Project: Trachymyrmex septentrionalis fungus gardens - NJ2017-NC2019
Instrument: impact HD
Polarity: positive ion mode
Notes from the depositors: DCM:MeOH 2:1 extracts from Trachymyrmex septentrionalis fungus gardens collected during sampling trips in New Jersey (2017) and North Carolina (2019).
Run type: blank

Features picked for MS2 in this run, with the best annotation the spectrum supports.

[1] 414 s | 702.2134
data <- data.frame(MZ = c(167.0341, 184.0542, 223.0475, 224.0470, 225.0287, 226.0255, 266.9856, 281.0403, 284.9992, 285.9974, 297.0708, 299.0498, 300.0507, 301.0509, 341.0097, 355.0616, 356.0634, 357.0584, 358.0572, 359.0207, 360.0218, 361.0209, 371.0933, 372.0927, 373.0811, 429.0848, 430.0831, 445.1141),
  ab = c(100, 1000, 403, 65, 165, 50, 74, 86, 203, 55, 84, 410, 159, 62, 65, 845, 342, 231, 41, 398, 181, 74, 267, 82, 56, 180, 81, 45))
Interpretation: Best formula C30H34F3N3O13 as [M+H]+; not identified further.

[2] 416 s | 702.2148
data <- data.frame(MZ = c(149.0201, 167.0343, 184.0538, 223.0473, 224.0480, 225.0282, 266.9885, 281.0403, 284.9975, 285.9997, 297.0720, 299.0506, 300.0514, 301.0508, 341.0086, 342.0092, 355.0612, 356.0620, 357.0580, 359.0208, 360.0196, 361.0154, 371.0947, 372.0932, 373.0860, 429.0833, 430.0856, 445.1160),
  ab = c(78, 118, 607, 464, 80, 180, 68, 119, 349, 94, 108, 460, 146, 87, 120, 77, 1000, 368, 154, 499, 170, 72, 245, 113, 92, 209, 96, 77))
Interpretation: Formula only (level 4): C30H34F3N3O13, [M+H]+.

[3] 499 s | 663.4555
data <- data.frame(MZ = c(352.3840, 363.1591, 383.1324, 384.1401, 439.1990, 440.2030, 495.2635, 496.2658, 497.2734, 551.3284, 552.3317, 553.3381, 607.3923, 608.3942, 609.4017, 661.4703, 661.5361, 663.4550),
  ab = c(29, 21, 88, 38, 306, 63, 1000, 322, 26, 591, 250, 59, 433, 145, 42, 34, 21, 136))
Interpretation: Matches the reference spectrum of Tris(2,4-di-tert-butylphenyl)phosphate. Formula C42H63O4P, ion [M+H]+, structure CC(C)(C)c1ccc(OP(=O)(Oc2ccc(C(C)(C)C)cc2C(C)(C)C)Oc2ccc(C(C)(C)C)cc2C(C)(C)C)c(C(C)(C)C)c1. Compound class: Organic acids and derivatives > Organic phosphoric acids and derivatives.
